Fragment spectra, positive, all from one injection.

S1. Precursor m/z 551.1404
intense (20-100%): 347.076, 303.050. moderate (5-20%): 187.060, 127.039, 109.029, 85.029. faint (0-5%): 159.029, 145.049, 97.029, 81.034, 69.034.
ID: Likely formula C25H26O14 ([M+H]+, ion C25H27O14+). Likely class: Flavonoids. RT 5.2 min.

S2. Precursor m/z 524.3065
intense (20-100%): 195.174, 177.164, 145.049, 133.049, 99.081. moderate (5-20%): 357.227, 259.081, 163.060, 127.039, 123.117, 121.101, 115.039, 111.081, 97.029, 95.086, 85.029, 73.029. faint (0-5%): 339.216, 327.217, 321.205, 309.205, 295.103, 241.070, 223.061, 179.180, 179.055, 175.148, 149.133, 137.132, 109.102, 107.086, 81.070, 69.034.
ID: Likely formula C24H42O11 ([M+NH4]+, ion C24H46NO11+). Likely class: Prenol lipids. RT 5.2 min.

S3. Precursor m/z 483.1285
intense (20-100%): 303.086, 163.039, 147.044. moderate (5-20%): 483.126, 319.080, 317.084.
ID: Composition C25H23O10+; not identified further. RT 5.2 min.

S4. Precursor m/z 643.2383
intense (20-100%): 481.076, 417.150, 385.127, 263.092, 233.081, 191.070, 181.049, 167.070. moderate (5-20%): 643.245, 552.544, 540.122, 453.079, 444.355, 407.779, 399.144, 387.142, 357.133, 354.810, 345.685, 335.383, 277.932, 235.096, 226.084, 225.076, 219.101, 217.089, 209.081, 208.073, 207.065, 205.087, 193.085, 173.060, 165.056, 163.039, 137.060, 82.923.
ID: C33H38O13, [M+H]+: HDPP-syringaresinol or an isomer (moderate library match). COc1cc(C(=O)C(CO)Oc2c(OC)cc(C3OCC4C(c5cc(OC)c(O)c(OC)c5)OCC34)cc2OC)cc(OC)c1O. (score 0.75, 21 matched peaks). RT 5.3 min.

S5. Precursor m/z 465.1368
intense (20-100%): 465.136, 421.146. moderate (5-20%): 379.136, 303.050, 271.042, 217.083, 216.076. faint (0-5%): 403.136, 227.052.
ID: Likely formula C20H26O11 ([M+Na]+, ion C20H26NaO11+). RT 5.4 min.
Structure candidates for C20H26O11 [M+Na]+, most likely first: CC=Cc1cc(OC)c(OC2OC(COC(=O)CC(=O)O)C(O)C(O)C2O)c(OC)c1 (in silico) 18% | something else 82%

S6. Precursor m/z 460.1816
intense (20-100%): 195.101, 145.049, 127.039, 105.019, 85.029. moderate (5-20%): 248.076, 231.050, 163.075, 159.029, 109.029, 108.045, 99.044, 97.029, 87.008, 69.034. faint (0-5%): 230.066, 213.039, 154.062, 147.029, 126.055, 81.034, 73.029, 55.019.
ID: Likely formula C20H26O11 ([M+NH4]+, ion C20H30NO11+). RT 5.4 min.
Structure candidates for C20H26O11 [M+NH4]+, most likely first: C=CCc1cc(OC)c(OC2OC(COC(=O)CC(=O)O)C(O)C(O)C2O)c(OC)c1 (in silico) 11% | something else 89%

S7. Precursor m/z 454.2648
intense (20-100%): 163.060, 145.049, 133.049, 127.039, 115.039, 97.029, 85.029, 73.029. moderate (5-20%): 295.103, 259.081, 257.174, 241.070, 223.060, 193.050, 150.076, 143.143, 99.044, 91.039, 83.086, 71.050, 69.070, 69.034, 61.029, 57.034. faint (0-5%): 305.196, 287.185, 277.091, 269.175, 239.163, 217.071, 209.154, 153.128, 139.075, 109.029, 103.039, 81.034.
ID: Likely formula C20H36O10 ([M+NH4]+, ion C20H40NO10+). Likely class: Fatty Acyls. RT 5.6 min.

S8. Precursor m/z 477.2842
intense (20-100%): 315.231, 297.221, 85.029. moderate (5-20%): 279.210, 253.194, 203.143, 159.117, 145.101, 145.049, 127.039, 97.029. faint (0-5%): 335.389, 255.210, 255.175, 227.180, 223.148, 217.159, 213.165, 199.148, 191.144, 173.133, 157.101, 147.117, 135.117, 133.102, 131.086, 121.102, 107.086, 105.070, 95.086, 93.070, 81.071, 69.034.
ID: Composition C27H41O7+; not identified further. Likely class: Steroids and steroid derivatives. RT 5.6 min.

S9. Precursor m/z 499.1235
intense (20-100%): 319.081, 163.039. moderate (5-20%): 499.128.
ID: Isochlorogenic acid A, O=C(C=Cc1ccc(O)c(O)c1)OC1CC(O)(C(=O)O)CC(OC(=O)C=Cc2ccc(O)c(O)c2)C1O or a close isomer (C25H24O12, [M+H-H2O]+). Likely class: Organooxygen compounds. RT 5.7 min.
Structure candidates, most likely first: Isochlorogenic acid A, O=C(C=Cc1ccc(O)c(O)c1)OC1CC(O)(C(=O)O)CC(OC(=O)C=Cc2ccc(O)c(O)c2)C1O as [M+H-H2O]+ 32% | 3,4-di-O-caffeoylquinic acid, O=C(C=Cc1ccc(O)c(O)c1)OC1CC(O)(C(=O)O)CC(O)C1OC(=O)C=Cc1ccc(O)c(O)c1 as [M+H-H2O]+ 6% | Cynarin, O=C(C=Cc1ccc(O)c(O)c1)OC1CC(OC(=O)C=Cc2ccc(O)c(O)c2)(C(=O)O)CC(O)C1O as [M+H-H2O]+ 6% | 3,4-Dicaffeoyl-1,5-quinolactone, O=C(C=Cc1ccc(O)c(O)c1)OC1CC2(O)CC(OC2=O)C1OC(=O)C=Cc1ccc(O)c(O)c1 as [M+H]+ 5% | something else 51%

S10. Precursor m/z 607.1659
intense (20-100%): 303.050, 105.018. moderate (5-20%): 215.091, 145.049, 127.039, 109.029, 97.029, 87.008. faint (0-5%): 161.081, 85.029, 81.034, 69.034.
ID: Composition C28H31O15+; not identified further. Likely class: Flavonoids. RT 5.9 min.

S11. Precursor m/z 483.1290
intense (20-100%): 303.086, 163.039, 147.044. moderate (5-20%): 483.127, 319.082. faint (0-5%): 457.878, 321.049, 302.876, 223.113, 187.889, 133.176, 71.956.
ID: Composition C25H23O10+; not identified further. RT 6.2 min.

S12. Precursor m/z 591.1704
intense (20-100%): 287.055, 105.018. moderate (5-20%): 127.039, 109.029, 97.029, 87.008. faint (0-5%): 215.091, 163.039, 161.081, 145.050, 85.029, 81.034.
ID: Composition C28H31O14+; not identified further. Likely class: Flavonoids. RT 6.2 min.

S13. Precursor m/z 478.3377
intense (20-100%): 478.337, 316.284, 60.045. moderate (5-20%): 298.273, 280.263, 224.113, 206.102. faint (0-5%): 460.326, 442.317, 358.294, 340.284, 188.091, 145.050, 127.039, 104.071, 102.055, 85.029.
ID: Composition C24H48NO8+; not identified further. Likely class: Sphingolipids. RT 6.4 min.

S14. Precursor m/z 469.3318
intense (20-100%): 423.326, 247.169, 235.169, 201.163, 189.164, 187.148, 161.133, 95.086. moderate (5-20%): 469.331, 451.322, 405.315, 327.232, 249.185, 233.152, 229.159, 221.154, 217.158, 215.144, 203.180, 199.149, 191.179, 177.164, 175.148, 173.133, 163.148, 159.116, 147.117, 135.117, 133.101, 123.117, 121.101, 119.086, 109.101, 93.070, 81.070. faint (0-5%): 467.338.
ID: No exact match. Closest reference: Hederagenin, CC1(C)CCC2(C(=O)O)CCC3(C)C(=CCC4C5(C)CCC(O)C(C)(CO)C5CCC43C)C2C1 ([M+H]+ 473.3625), shifted by -4.0313 (-H4). 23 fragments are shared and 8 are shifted. Ion C30H45O4+, neutral C30H44O4. The scaffold is a hypothesis. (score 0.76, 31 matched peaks). RT 6.7 min.

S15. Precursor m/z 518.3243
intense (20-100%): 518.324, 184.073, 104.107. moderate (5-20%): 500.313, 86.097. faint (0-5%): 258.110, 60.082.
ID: [M+H]+ of LPC 18:3, C26H48NO7P (rule-based lipid annotation). RT 7.6 min.

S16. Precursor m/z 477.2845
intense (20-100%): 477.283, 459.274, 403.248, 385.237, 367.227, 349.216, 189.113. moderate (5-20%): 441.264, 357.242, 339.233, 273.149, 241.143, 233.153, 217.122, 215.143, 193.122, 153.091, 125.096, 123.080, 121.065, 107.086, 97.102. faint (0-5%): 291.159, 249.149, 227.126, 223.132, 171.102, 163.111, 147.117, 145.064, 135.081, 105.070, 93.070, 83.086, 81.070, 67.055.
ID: Composition C27H41O7+; not identified further. RT 7.6 min.

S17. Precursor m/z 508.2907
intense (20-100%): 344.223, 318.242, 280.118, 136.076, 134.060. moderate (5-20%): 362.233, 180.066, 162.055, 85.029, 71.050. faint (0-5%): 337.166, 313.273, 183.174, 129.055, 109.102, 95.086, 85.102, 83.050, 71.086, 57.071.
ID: Likely formula C27H41NO8 ([M+H]+, ion C27H42NO8+). RT 7.7 min.
Structure candidates for C27H41NO8 [M+H]+, most likely first: CCCCCCCCCCCC(=O)NC(=Cc1ccc(OC2OC(C)C(O)C(O)C2O)cc1)C(=O)O (in silico) 19% | something else 81%

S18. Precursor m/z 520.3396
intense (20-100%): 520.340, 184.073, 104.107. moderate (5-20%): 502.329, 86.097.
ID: [M+H]+ of LPC 18:2, C26H50NO7P (rule-based lipid annotation). RT 7.9 min.

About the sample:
Source: Vaccinium angustifolium
Acquired on: Orbitrap Fusion
This injection: setting: botanical garden, adult live plants; material: leaf
Title: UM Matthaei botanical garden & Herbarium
